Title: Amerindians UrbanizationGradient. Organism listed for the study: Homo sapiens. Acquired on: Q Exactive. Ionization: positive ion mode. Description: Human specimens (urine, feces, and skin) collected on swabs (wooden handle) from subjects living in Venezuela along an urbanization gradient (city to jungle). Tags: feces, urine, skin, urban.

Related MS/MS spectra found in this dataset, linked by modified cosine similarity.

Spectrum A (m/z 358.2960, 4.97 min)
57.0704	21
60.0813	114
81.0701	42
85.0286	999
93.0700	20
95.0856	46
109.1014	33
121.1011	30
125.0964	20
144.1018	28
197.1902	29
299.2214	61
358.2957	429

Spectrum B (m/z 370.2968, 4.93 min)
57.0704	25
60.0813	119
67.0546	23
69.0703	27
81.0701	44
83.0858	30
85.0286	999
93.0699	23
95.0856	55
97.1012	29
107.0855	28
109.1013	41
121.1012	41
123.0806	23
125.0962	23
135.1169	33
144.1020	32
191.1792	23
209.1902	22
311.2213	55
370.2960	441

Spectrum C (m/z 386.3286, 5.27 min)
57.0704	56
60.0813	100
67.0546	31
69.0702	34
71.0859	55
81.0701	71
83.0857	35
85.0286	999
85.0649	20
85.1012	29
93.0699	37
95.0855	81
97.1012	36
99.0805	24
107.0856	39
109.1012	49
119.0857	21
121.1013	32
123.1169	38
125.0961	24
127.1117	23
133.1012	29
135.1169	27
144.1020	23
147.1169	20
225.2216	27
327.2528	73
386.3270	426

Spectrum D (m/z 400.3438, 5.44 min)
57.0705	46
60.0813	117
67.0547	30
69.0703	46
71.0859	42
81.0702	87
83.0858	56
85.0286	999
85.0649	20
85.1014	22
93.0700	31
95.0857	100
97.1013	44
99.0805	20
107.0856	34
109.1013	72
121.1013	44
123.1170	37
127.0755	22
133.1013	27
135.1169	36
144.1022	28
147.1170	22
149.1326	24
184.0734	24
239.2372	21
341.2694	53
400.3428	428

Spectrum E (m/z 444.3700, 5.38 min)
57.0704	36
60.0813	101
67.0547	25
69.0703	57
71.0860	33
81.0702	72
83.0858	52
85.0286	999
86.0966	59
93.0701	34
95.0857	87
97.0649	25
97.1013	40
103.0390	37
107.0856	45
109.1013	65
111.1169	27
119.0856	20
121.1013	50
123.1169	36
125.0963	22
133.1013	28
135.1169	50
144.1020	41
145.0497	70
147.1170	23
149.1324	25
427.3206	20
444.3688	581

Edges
D vs C: delta m/z 14.0153, +CH2
C vs A: delta m/z 28.0326, +C2H4
C vs B: delta m/z 16.0318, +CH4
E vs C: delta m/z 58.0414, +C3H6O

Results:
C: Fragments: 327.2528 C19H35O4+, 95.0855 C7H11+, 85.0286 C4H5O2+, 60.0813 C3H10N+. CAR 15:0, C22H43NO4, [M+H]+; acylcarnitine by its class-specific fragments. The spectrum gives chain length, not branching or attachment site.
D: CAR 16:0, C23H45NO4, [M+H]+; acylcarnitine by its class-specific fragments.
A: Peaks explained: 299.2214 C17H31O4+, 95.0856 C7H11+, 85.0286 C4H5O2+, 60.0813 C3H10N+. Lipid: CAR 13:0 (C20H39NO4, [M+H]+).
B: Level 3: CAR 14:1 | C21H39NO4 | [M+H]+.
E: Assigned ions: 145.0497 C6H9O4+, 109.1013 C8H13+, 95.0857 C7H11+, 85.0286 C4H5O2+, 81.0702 C6H9+, 60.0813 C3H10N+. Lipid: CAR 18:0;O (C25H49NO5, [M+H]+).
